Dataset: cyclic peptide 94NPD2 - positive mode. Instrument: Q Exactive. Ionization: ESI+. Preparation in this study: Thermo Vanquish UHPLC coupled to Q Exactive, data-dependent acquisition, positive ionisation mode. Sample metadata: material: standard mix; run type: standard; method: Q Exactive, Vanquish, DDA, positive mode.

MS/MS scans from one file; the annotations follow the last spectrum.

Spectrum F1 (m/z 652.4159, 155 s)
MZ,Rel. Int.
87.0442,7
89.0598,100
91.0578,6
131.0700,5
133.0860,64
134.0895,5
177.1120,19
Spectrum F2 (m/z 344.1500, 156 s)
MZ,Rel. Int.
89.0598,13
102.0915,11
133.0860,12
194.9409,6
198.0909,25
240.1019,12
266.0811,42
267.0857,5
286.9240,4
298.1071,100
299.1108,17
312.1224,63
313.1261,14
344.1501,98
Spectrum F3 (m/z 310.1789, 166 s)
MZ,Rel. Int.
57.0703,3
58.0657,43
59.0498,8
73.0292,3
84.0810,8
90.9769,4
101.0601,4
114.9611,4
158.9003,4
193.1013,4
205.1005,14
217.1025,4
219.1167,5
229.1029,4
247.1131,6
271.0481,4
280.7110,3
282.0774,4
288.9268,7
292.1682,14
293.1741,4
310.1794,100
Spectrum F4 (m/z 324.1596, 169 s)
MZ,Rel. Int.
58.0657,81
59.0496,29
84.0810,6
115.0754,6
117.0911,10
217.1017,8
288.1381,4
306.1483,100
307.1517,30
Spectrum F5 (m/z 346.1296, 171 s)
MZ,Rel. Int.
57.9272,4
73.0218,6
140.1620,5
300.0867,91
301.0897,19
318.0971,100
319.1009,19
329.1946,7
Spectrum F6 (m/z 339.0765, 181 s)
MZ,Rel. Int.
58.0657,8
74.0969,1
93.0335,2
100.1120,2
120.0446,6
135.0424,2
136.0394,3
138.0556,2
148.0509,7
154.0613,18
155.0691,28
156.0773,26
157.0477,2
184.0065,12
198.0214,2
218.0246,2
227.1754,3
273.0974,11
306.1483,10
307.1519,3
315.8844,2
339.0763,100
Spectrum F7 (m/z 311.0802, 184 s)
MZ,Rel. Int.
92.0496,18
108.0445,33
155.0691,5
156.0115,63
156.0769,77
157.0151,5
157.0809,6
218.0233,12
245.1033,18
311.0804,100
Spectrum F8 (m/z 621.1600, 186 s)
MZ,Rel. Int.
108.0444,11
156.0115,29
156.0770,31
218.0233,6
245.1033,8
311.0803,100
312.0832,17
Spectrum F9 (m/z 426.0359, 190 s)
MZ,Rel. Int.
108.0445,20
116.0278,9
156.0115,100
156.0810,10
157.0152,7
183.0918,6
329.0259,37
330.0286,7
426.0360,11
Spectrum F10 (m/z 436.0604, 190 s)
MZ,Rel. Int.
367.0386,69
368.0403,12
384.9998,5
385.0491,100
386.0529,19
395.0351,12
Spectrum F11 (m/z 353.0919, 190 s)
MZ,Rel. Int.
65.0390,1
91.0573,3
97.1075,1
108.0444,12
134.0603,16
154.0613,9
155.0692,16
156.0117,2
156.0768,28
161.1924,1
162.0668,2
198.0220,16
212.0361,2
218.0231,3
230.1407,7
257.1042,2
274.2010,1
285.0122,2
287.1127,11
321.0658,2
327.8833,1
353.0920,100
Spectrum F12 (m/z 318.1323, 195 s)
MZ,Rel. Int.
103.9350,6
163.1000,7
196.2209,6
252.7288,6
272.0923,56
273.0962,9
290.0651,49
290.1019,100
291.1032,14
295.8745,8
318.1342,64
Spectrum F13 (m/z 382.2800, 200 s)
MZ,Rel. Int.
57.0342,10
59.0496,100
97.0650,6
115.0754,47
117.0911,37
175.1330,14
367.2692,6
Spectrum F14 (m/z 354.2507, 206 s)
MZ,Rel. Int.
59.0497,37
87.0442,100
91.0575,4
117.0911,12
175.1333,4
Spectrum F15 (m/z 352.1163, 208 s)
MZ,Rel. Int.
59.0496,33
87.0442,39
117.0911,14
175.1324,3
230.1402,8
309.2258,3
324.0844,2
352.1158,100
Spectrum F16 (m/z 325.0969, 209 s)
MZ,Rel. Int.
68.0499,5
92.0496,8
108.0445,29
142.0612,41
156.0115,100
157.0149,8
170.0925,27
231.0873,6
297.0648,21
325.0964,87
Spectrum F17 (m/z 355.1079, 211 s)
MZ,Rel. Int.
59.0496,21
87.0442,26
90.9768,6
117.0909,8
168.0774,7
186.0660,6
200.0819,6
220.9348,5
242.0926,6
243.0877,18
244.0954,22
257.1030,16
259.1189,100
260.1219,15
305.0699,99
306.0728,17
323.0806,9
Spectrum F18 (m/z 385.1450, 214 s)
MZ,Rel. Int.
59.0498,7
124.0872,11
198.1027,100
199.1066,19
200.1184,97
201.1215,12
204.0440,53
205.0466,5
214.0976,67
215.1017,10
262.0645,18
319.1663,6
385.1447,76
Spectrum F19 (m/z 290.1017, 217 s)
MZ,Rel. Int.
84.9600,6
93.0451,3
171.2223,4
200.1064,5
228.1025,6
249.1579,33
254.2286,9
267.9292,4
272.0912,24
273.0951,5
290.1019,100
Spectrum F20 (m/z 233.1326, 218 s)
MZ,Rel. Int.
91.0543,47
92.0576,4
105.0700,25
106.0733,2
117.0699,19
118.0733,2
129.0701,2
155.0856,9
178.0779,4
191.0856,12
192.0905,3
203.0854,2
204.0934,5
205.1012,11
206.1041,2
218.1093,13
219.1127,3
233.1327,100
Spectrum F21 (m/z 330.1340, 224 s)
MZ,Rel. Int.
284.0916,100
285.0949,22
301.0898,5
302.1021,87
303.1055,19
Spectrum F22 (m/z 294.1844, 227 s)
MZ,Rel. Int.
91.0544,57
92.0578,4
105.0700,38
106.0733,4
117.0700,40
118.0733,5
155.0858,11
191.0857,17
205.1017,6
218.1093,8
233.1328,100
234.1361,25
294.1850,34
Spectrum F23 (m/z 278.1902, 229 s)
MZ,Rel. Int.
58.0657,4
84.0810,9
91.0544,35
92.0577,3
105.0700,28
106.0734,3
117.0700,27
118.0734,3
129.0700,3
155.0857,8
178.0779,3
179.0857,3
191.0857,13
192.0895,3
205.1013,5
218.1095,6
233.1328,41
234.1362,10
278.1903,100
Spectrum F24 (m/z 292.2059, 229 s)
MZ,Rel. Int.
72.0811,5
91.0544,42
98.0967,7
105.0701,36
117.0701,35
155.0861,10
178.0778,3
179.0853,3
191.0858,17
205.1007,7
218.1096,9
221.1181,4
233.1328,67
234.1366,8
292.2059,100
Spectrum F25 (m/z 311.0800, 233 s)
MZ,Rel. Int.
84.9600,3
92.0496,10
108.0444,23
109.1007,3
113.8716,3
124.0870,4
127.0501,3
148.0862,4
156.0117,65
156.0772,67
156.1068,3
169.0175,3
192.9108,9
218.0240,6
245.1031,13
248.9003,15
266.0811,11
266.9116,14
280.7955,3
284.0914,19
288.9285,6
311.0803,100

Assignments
F1 (652.4159): Level 3: C28H58O15 | [M+NH4]+ | HO-PEG14-OH or isomer | C(COCCOCCOCCOCCOCCO)OCCOCCOCCOCCOCCOCCOCCOCCO.
Annotated peaks: 87.0442 C4H7O2+; 89.0598 C4H9O2+; 131.0700 C6H11O3+; 133.0860 C6H13O3+; 177.1120 C8H17O4+
F2 (344.1500): Likely formula C19H21NO5 ([M+H]+, ion C19H22NO5+).
Annotated peaks: 102.0915 C5H12NO+; 198.0909 C13H12NO+; 240.1019 C15H14NO2+; 266.0811 C16H12NO3+; 298.1071 C17H16NO4+; 312.1224 C18H18NO4+; 344.1501 precursor
F3 (310.1789): Ion formula probably C20H24NO2+.
Annotated peaks: 57.0703 C4H9+; 58.0657 C3H8N+; 59.0498 C3H7O+; 73.0292 C3H5O2+; 84.0810 C5H10N+; 101.0601 C5H9O2+; 193.1013 C15H13+; 205.1005 C16H13+; 217.1025 C17H13+; 219.1167 C17H15+; 229.1029 C18H13+; 247.1131 C18H15O+; 292.1682 C20H22NO+; 310.1794 precursor
F4 (324.1596): Likely formula C20H21NO3 ([M+H]+, ion C20H22NO3+).
Annotated peaks: 58.0657 C3H8N+; 59.0496 C3H7O+; 84.0810 C5H10N+; 115.0754 C6H11O2+; 117.0911 C6H13O2+; 217.1017 C17H13+; 288.1381 C20H18NO+; 306.1483 C20H20NO2+
F5 (346.1296): Likely formula C18H19NO6 ([M+H]+, ion C18H20NO6+).
Annotated peaks: 300.0867 C16H14NO5+; 318.0971 C16H16NO6+
F6 (339.0765): Likely formula C13H14N4O5S ([M+H]+, ion C13H15N4O5S+).
Possible structures for C13H14N4O5S [M+H]+ (probability): COc1cc(NS(=O)(=O)c2ccc(NC=O)cc2)nc(OC)n1 (49%); COc1cc(OC)nc(NS(=O)(=O)c2ccc(NC=O)cc2)n1 (in silico) (6%); other (45%)
Annotated peaks: 58.0657 C3H8N+; 93.0335 C6H5O+; 120.0446 C7H6NO+; 136.0394 C7H6NO2+; 138.0556 C7H8NO2+; 148.0509 C7H6N3O+; 154.0613 C6H8N3O2+; 155.0691 C6H9N3O2+•; 156.0773 C6H10N3O2+; 184.0065 C7H6NO3S+; 198.0214 C8H8NO3S+; 273.0974 C13H13N4O3+; 339.0763 precursor
F7 (311.0802): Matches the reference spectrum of Sulfadimethoxine. Formula C12H14N4O4S, ion [M+H]+, structure O(C)c1nc(NS(=O)(=O)c2ccc(N)cc2)cc(OC)n1. The isomer Sulfadoxine (COc1ncnc(NS(=O)(=O)c2ccc(N)cc2)c1OC) fits about as well.
Annotated peaks: 92.0496 C6H6N+; 108.0445 C6H6NO+; 156.0115 C6H6NO2S+; 156.0769 C6H10N3O2+; 218.0233 C6H8N3O4S+; 245.1033 C12H13N4O2+; 311.0804 precursor
F8 (621.1600): The ion is C24H29N8O8S2+. Class: Benzene and substituted derivatives.
Annotated peaks: 108.0444 C6H6NO+; 156.0115 C6H6NO2S+; 156.0770 C6H10N3O2+
F9 (426.0359): Likely formula C15H15N5O4S3 ([M+H]+, ion C15H16N5O4S3+). Class: Benzene and substituted derivatives.
Possible structures for C15H15N5O4S3 [M+H]+ (probability): Cc1nnc(NS(=O)(=O)c2ccc(NS(=O)(=O)c3ccc(N)cc3)cc2)s1 (in silico) (22%); other (78%)
Annotated peaks: 108.0445 C6H6NO+; 116.0278 C3H6N3S+; 156.0115 C6H6NO2S+; 156.0810 C11H10N+; 329.0259 C10H11N5O4S2+•; 426.0360 precursor
F10 (436.0604): Unknown.
F11 (353.0919): [M+H]+, C14H16N4O5S, COc1cc(OC)nc(NS(=O)(=O)c2ccc(NC(C)=O)cc2)n1, N4-Acetylsulfadimethoxine [level 2]. Belongs to Benzene and substituted derivatives.
Annotated peaks: 108.0444 C6H6NO+; 134.0603 C8H8NO+ from *c1ccc(NC(C)=O)cc1; 154.0613 C6H8N3O2+ from *Nc1nc(OC)cc(OC)n1; 156.0768 C6H10N3O2+ from *Nc1nc(OC)cc(OC)n1; 162.0668 C8H8N3O+; 198.0220 C8H8NO3S+ from *S(=O)(=O)c1ccc(NC(C)=O)cc1; 218.0231 C6H8N3O4S+ from *S(=O)(=O)Nc1nc(OC)cc(OC)n1; 257.1042 C13H13N4O2+; 287.1127 C14H15N4O3+; 321.0658 C13H13N4O4S+; 353.0920 precursor
F12 (318.1323): Likely formula C17H19NO5 ([M+H]+, ion C17H20NO5+).
Annotated peaks: 272.0923 C15H14NO4+; 290.1019 C15H16NO5+; 318.1342 precursor
F13 (382.2800): Likely formula C18H36O7 ([M+NH4]+, ion C18H40NO7+). Class: Organooxygen compounds.
Annotated peaks: 57.0342 C3H5O+; 59.0496 C3H7O+; 97.0650 C6H9O+; 115.0754 C6H11O2+; 117.0911 C6H13O2+; 175.1330 C9H19O3+
F14 (354.2507): Likely formula C16H32O7 ([M+NH4]+, ion C16H36NO7+).
Possible structures for C16H32O7 [M+NH4]+ (probability): CC(O)COC(C)COC(C)COC(C)COC(C)COC=O (in silico) (11%); CC(COC(C)COC(C)COC(C)COC(C)CO)OC=O (in silico) (5%); other (84%)
Annotated peaks: 59.0497 C3H7O+; 87.0442 C4H7O2+; 117.0911 C6H13O2+; 175.1333 C9H19O3+
F15 (352.1163): Likely formula C18H19NO5 ([M+Na]+, ion C18H19NNaO5+). This ion alone may not settle the call.
Annotated peaks: 59.0496 C3H7O+; 87.0442 C4H7O2+; 117.0911 C6H13O2+; 324.0844 C16H15NNaO5+; 352.1158 precursor
F16 (325.0969): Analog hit: sulfacytine | CCn1ccc(NS(=O)(=O)c2ccc(N)cc2)nc1=O | [M+H]+ | delta +30.0106 | +CH2O. Likely C13H16N4O4S, observed as [M+H]+. The scaffold is a hypothesis.
Annotated peaks: 68.0499 C4H6N+; 92.0496 C6H6N+; 108.0445 C6H6NO+; 142.0612 C5H8N3O2+; 156.0115 C6H6NO2S+; 170.0925 C7H12N3O2+; 325.0964 precursor
F17 (355.1079): Likely formula C14H18N4O5S ([M+H]+, ion C14H19N4O5S+).
Annotated peaks: 59.0496 C3H7O+; 87.0442 C4H7O2+; 117.0909 C6H13O2+; 168.0774 C7H10N3O2+; 186.0660 C10H8N3O+; 200.0819 C11H10N3O+; 242.0926 C13H12N3O2+; 243.0877 C12H11N4O2+; 244.0954 C12H12N4O2+•; 257.1030 C13H13N4O2+; 259.1189 C13H15N4O2+; 305.0699 C13H13N4O3S+; 323.0806 C13H15N4O4S+
F18 (385.1450): Likely formula C18H20N6O2S ([M+H]+, ion C18H21N6O2S+). Class: Benzene and substituted derivatives.
Possible structures for C18H20N6O2S [M+H]+ (probability): Cc1cc(C)nc(Nc2ccc(S(=O)(=O)Nc3nc(C)cc(C)n3)cc2)n1 (in silico) (23%); other (77%)
Annotated peaks: 59.0498 C3H7O+; 124.0872 C6H10N3+; 200.1184 C12H14N3+; 214.0976 C12H12N3O+; 262.0645 C12H12N3O2S+; 319.1663 C18H19N6+; 385.1447 precursor
F19 (290.1017): Not annotated.
F20 (233.1326): The ion is C18H17+.
Annotated peaks: 91.0543 C7H7+; 105.0700 C8H9+; 117.0699 C9H9+; 129.0701 C10H9+; 155.0856 C12H11+; 191.0856 C15H11+; 203.0854 C16H11+; 204.0934 C16H12+•; 205.1012 C16H13+; 218.1093 C17H14+•; 233.1327 precursor
F21 (330.1340): Likely formula C18H19NO5 ([M+H]+, ion C18H20NO5+).
Annotated peaks: 284.0916 C16H14NO4+; 302.1021 C16H16NO5+
F22 (294.1844): The ion is C20H24NO+. Class: Dibenzocycloheptenes.
Annotated peaks: 91.0544 C7H7+; 105.0700 C8H9+; 117.0700 C9H9+; 155.0858 C12H11+; 191.0857 C15H11+; 205.1017 C16H13+; 233.1328 C18H17+; 294.1850 precursor
F23 (278.1902): [M+H]+ of Amitriptyline (C20H23N); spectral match. CN(C)CCC=C1c2ccccc2CCc2ccccc21.
Annotated peaks: 58.0657 C3H8N+ dimethyliminium; 84.0810 C5H10N+; 91.0544 C7H7+ benzyl/tropylium; 105.0700 C8H9+; 117.0700 C9H9+; 129.0700 C10H9+; 155.0857 C12H11+; 179.0857 C14H11+; 191.0857 C15H11+; 205.1013 C16H13+ from *C=C1c2ccccc2CCc2ccccc21; 218.1095 C17H14+•; 233.1328 C18H17+; 278.1903 precursor
F24 (292.2059): The ion is C21H26N+. Class: Dibenzocycloheptenes.
Annotated peaks: 72.0811 C4H10N+; 91.0544 C7H7+; 98.0967 C6H12N+; 105.0701 C8H9+; 117.0701 C9H9+; 155.0861 C12H11+; 179.0853 C14H11+; 191.0858 C15H11+; 205.1007 C16H13+; 218.1096 C17H14+•; 233.1328 C18H17+; 292.2059 precursor
F25 (311.0800): Level 3: C12H14N4O4S | [M+H]+ | Sulfadimethoxine or isomer | c1(NS(=O)(=O)c2ccc(N)cc2)cc(OC)nc(OC)n1 Ambiguous: Sulfadoxine (COc1ncnc(NS(=O)(=O)c2ccc(N)cc2)c1OC) fits too.
Annotated peaks: 92.0496 C6H6N+; 108.0444 C6H6NO+; 127.0501 C5H7N2O2+; 156.0117 C6H6NO2S+; 156.0772 C6H10N3O2+; 218.0240 C6H8N3O4S+; 245.1031 C12H13N4O2+; 311.0803 precursor
